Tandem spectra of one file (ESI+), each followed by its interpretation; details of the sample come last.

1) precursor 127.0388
81.0331 27 C5H5O+ (CH2O2 lost)
84.9589 34
97.0290 13 C5H5O2+ (CH2O lost)
99.0441 19 C5H7O2+ (CO lost)
108.9452 17
108.9963 10
109.0280 47 C6H5O2+ (H2O lost)
109.0656 19
120.9762 5
127.0392 100 precursor
-> The ion is C6H7O3+. Possibly formed in the source. RT 147 s.

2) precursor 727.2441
85.0281 16 C4H5O2+
129.0558 17
147.0447 7 C9H7O2+
147.0647 18 C6H11O4+
153.0188 34 C7H5O4+
195.0277 14
219.0284 5 C11H7O5+
245.0437 6 C13H9O5+
263.0548 9 C13H11O6+
271.0601 56 C15H11O5+
272.0640 14
273.0760 100 C15H13O5+
274.0792 14
293.1250 7
315.0866 7 C17H15O6+
339.0876 6 C19H15O6+
383.1106 17
401.1239 12 C21H21O8+
419.1358 15
435.1262 7
579.1708 13 C27H31O14+ (C6H12O4 lost)
725.2276 10
-> Ion C33H43O18+, likely [M+H]+ of C33H42O18; structure open. Class: Flavonoids. RT 157 s.
Ranked candidates for C33H42O18 [M+H]+: Naringin 6''-rhamnoside, CC1OC(OCC2OC(Oc3cc(O)c4c(c3)OC(c3ccc(O)cc3)CC4=O)C(OC3OC(C)C(O)C(O)C3O)C(O)C2O)C(O)C(O)C1O (0.16) | CC1OC(OC2C(OC3C(Oc4cc(O)c5c(c4)OC(c4ccc(O)cc4)CC5=O)OC(CO)C(O)C3O)OC(C)C(O)C2O)C(O)C(O)C1O (in silico) (0.04) | none of these (0.80)

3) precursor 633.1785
127.0368 2 C4H8NaO3+
140.9112 2
153.0228 2
177.0576 4
201.0597 2 C5H13O8+
303.0877 7 C16H15O6+
304.0875 2 C23H12O+•
309.0044 3
325.0743 2 C9H18NaO11+
325.1050 2 C17H18NaO5+
327.0768 2
331.0960 13 C21H15O4+
341.0331 6 C8H14NaO13+
355.1186 2 C20H19O6+
359.0503 2
360.0432 3
476.1197 5
483.1028 3
547.2169 2
549.1663 2
630.1671 3
633.1783 100 precursor
-> The ion is C28H34NaO15+. RT 165 s.
Ranked candidates for C28H34O15 [M+Na]+: Hesperidin, COc1ccc(C2CC(=O)c3c(O)cc(OC4OC(COC5OC(C)C(O)C(O)C5O)C(O)C(O)C4O)cc3O2)cc1O (0.07) | Neohesperidin, COc1ccc(C2CC(=O)c3c(O)cc(OC4OC(CO)C(O)C(O)C4OC4OC(C)C(O)C(O)C4O)cc3O2)cc1O (0.03) | none of these (0.90)

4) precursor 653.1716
85.0286 4 C4H5O2+
127.0385 7 C6H7O3+
145.0496 4 C6H9O4+
301.0336 5
301.0720 3
332.0521 24 C16H12O8+•
333.0552 3
347.0769 100 C17H15O8+
348.0810 19
-> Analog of Spinacetin 3-gentiobioside (COc1cc(-c2oc3cc(O)c(OC)c(O)c3c(=O)c2OC2OC(COC3OC(CO)C(O)C(O)C3O)C(O)C(O)C2O)ccc1O); mass difference -18.0106, -H2O. That gives C29H33O17+. Reads as water lost: an anhydro form, or an in-source dehydration ion of the same compound. Treat the relationship as a lead only. RT 175 s.

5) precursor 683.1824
127.0400 5
145.0501 5 C6H9O4+
153.0175 3
273.0732 7
319.0461 11 C15H11O8+
347.0383 11 C16H11O9+
362.0626 6
377.0879 100 C18H17O9+
378.0897 22
379.0938 6
683.1827 3 precursor
-> Ion C30H35O18+, likely [M+H]+ of C30H34O18; structure open. RT 178 s.

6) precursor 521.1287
127.0386 3
147.0432 12 C9H7O2+
153.0181 40 C7H5O4+
175.0391 3
207.0663 8
273.0758 100 C15H13O5+
274.0787 20
-> The ion is C24H25O13+. Class: Flavonoids. RT 185 s.

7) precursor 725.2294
85.0283 17 C4H5O2+
103.0388 11 C4H7O3+
109.0278 6 C6H5O2+
111.0435 9 C6H7O2+
127.0390 38 C6H7O3+
129.0537 11 C6H9O3+
145.0496 24 C6H9O4+
147.0651 10 C6H11O4+
153.0183 57 C7H5O4+
163.0604 15 C6H11O5+
187.0610 6 C8H11O5+
195.0285 8 C9H7O5+
237.0766 6 C12H13O5+
255.0861 8 C12H15O6+
271.0835 9
273.0767 100 C15H13O5+
274.0803 16
289.0927 10 C12H17O8+
307.1033 9 C12H19O9+
315.0869 12 C17H15O6+
417.1400 9 C18H25O11+
561.1603 6 C27H29O13+ (C6H12O5 lost)
-> Putatively Melitidin (C33H40O18, [M+H]+): CC1OC(OC2C(Oc3cc(O)c4c(c3)OC(c3ccc(O)cc3)CC4=O)OC(COC(=O)CC(C)(O)CC(=O)O)C(O)C2O)C(O)C(O)C1O Regioisomers cannot be ruled out by MS2. Class: Phenylpropanoids and polyketides > Flavonoids. RT 187 s.

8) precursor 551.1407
137.0598 3
145.0270 6
153.0182 60 C7H5O4+
154.0205 5
177.0551 16 C10H9O3+
178.0587 4
179.0345 4
207.0645 7 C11H11O4+
243.1014 4
303.0875 100 C16H15O6+
304.0895 22
401.0707 4 C16H17O12+ (C9H10O2 lost)
-> Ion C25H27O14+, likely [M+H]+ of C25H26O14; structure open. Class: Flavonoids. RT 187 s.
Ranked candidates for C25H26O14 [M+H]+: COc1ccc(C2CC(=O)c3c(O)cc(OC4OC(COC(=O)CC(=O)O)C(O)C(O)C4O)cc3O2)cc1O (in silico) (0.19) | none of these (0.81)

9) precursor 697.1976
85.0273 13
105.0175 5 C3H5O4+
127.0385 9 C6H7O3+
129.0555 8 C6H9O3+
137.0585 6
145.0290 6
145.0496 8 C6H9O4+
151.0752 6 C9H11O2+
153.0181 53 C7H5O4+
154.0233 5
171.0271 6
177.0543 25 C10H9O3+
179.0338 6 C9H7O4+
189.0394 8
213.0430 5
237.0771 5
249.0618 5
301.0726 8
302.0712 5
303.0871 100 C16H15O6+
304.0896 25
551.1412 7 C25H27O14+ (C6H10O4 lost)
-> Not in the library, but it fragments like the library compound (COc1cc(C2CC(=O)c3c(O)cc(OC4OC(COC(=O)CC(C)(O)CC(=O)O)C(O)C(O)C4OC4OC(C)C(O)C(O)C4O)cc3O2)ccc1O) offset by -58.0419 = -C3H6O. Formula C31H36O18, [M+H]+. The link is tentative. RT 188 s.

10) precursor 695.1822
85.0264 3
105.0184 3
137.0601 3
153.0182 12 C7H5O4+
177.0558 8
258.0497 10
286.0468 25 C15H10O6+•
301.0703 100 C16H13O6+
302.0722 15
303.0886 15
695.1806 17 precursor
-> The ion is C31H35O18+. Class: Flavonoids. RT 196 s.

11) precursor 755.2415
85.0288 16 C4H5O2+
111.0453 7
127.0387 27 C6H7O3+
129.0553 15 C6H9O3+
145.0501 15 C6H9O4+
147.0632 8
153.0186 50 C7H5O4+
163.0607 10 C6H11O5+
177.0552 16 C10H9O3+
179.0324 7
195.0293 14 C9H7O5+
237.0758 11 C12H13O5+
286.0510 13
289.0957 10
301.0719 61
302.0753 11
303.0865 100 C16H15O6+
304.0913 15
307.1032 8 C12H19O9+
345.0979 20 C18H17O7+
369.0998 9
753.2263 15
-> C34H42O19, [M+H]+: COc1cc(C2CC(=O)c3c(O)cc(OC4OC(COC(=O)CC(C)(O)CC(=O)O)C(O)C(O)C4OC4OC(C)C(O)C(O)C4O)cc3O2)ccc1O or an isomer (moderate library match). Class: Flavonoids. RT 197 s.

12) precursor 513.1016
109.0280 3 C6H5O2+
117.0345 3
145.0283 7 C9H5O2+
177.0543 38 C10H9O3+
178.0595 5
199.0369 26 C10H8NaO3+
200.0462 4
201.0582 3
245.0672 3
251.0661 7
252.0725 3
259.0931 13 C13H16NaO4+
281.0801 18 C17H13O4+
282.0833 5
291.0500 4 C14H11O7+
319.0432 4 C13H12NaO8+ (C10H10O4 lost)
337.0522 53 C13H14NaO9+ (C10H8O3 lost)
337.1100 5
338.0581 11
511.2321 3
511.2809 5
513.1018 100 precursor
-> Ion C23H22NaO12+, likely [M+Na]+ of C23H22O12; structure open. RT 197 s.

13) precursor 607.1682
207.0652 4
258.0520 11 C14H10O5+•
286.0471 28 C15H10O6+•
287.0513 6
301.0717 100 C16H13O6+
302.0752 20
303.0772 4
304.0851 3
345.2393 4
349.1429 9 C22H21O4+
350.1515 4
607.1662 21 precursor
-> Ion C28H31O15+, likely [M+H]+ of C28H30O15; structure open. Class: Flavonoids. RT 202 s.

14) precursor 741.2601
85.0284 24 C4H5O2+
129.0541 10 C6H9O3+
135.0796 5 C9H11O+
147.0643 16 C6H11O4+
153.0183 33 C7H5O4+
161.0606 13 C10H9O2+
195.0290 16 C9H7O5+
207.0682 6
219.0297 8 C11H7O5+
245.0435 7 C13H9O5+
263.0557 14 C13H11O6+
264.0612 4
281.0727 5
287.0918 100 C16H15O5+
288.0971 8
293.1233 6 C12H21O8+
299.0916 6 C17H15O5+
329.1007 14 C18H17O6+
383.1093 4
397.1324 7 C15H25O12+
415.1407 20
433.1526 16
-> Ion C34H45O18+, likely [M+H]+ of C34H44O18; structure open. Class: Flavonoids. RT 212 s.

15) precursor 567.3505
143.0699 5 C7H11O3+
157.0992 3
167.0806 7 C8H11N2O2+
173.0957 4 C12H13O+
185.0908 8 C6H11N5O2+•
205.1210 5 C11H15N3O+•
215.1070 4 C14H15O2+
224.1036 20 C10H14N3O3+
229.0859 4 C14H13O3+
242.1143 30 C10H16N3O4+
243.1187 5
258.1471 5
327.2022 21 C15H27N4O4+
328.2063 4
355.1969 25 C16H27N4O5+
356.2026 5
454.2649 19 C21H36N5O6+ (C6H11NO lost)
455.2669 4
468.2865 5
539.3563 10 C26H47N6O6+ (CO lost)
540.3660 3
567.3505 100 precursor
-> Ion C27H47N6O7+, likely [M+H]+ of C27H46N6O7; structure open. Class: Carboxylic acids and derivatives. RT 219 s.
Ranked candidates for C27H46N6O7 [M+H]+: Cyclo(glycylleucylvalylleucylprolylseryl), CC(C)CC1N=C(O)C(C(C)C)N=C(O)C(CC(C)C)N=C(O)CN=C(O)C(CO)N=C(O)C2CCCN2C1=O (0.09) | CCC(C)C1NC(=O)CNC(=O)C(CO)NC(=O)C2CCCN2C(=O)C(C(C)CC)NC(=O)C(C(C)C)NC1=O (in silico) (0.06) | none of these (0.85)

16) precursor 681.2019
85.0279 13 C4H5O2+
109.0282 3
127.0366 4
129.0549 6 C6H9O3+
145.0510 5
147.0659 4
153.0182 57 C7H5O4+
154.0215 3
161.0595 12 C10H9O2+
189.0381 4
195.0290 4 C9H7O5+
231.0511 4
249.0610 3
287.0911 100 C16H15O5+
288.0953 19
377.1075 5 C15H21O11+
535.1455 5 C25H27O13+ (C6H10O4 lost)
-> Ion C31H37O17+, likely [M+H]+ of C31H36O17; structure open. Class: Flavonoids. RT 231 s.
Ranked candidates for C31H36O17 [M+H]+: COc1ccc(C2CC(=O)c3c(O)cc(OC4OC(COC(=O)CC(=O)O)C(O)C(O)C4OC4OC(C)C(O)C(O)C4O)cc3O2)cc1 (in silico) (0.14) | none of these (0.86)

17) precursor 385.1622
193.1184 1
194.0992 1
194.1267 1
201.0652 1
214.0182 1
215.0318 17 C10H8NaO4+ (C10H18O2 lost)
233.0387 1
234.1252 1
243.1712 1
248.0611 1
255.1040 1
263.2392 1
264.1417 1
285.0508 1
302.0956 1
323.0970 1
327.1717 1
345.2498 1
367.1442 1
371.1043 1
383.1380 1
385.1626 100 precursor
-> The ion is C20H26NaO6+. RT 245 s.

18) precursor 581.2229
93.0697 5 C7H9+
107.0843 6
135.1171 25 C10H15+
136.1186 4
153.1272 100 C10H17O+
154.1306 11
163.0385 67 C9H7O3+
164.0425 8
189.0542 4
199.0385 3
201.0575 3
213.0550 4
271.0598 9 C15H11O5+
273.0738 6
297.1504 33
298.1527 8
315.1599 22 C19H23O4+
316.1565 5
333.1680 10
349.1431 6
350.1448 7
351.2184 4
-> Ion C28H37O13+, likely [M+H]+ of C28H36O13; structure open. Class: Fatty Acyls. RT 246 s.

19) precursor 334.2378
105.0673 3
116.0694 16
119.9916 9
149.1339 3
169.1164 3
203.1441 10
219.1741 100 C15H23O+ (C5H9NO2 lost)
220.1779 12
221.1811 4
223.0979 4
232.1212 27
288.1031 3
291.0636 4
297.0630 4
334.2414 4 precursor
-> The ion is C20H32NO3+. RT 251 s.

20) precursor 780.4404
125.0691 16
159.0910 28 C10H11N2+
183.1518 8
200.1046 17
256.1443 56 C15H18N3O+
257.1485 10
272.1762 7 C16H22N3O+
284.1400 58 C16H18N3O2+
285.1405 15
301.1640 11 C15H25O6+
313.1931 10 C8H25N8O5+
356.2317 7
369.2257 7
397.2256 28
398.2346 8
554.2750 8 C31H40NO8+
596.3248 15
667.3525 11
709.4119 10
776.3977 21
777.3977 8
780.4388 100 precursor
-> Ion C39H58N9O8+, likely [M+H]+ of C39H57N9O8; structure open. Class: Carboxylic acids and derivatives. RT 286 s.

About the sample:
Sample origin: Citrus sinensis
Acquired on: maXis 4G
Preparation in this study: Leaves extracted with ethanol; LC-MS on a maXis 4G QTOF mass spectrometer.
Extract: ethanol
Method: maXis 4G LC-MS
Material: leaf
Project: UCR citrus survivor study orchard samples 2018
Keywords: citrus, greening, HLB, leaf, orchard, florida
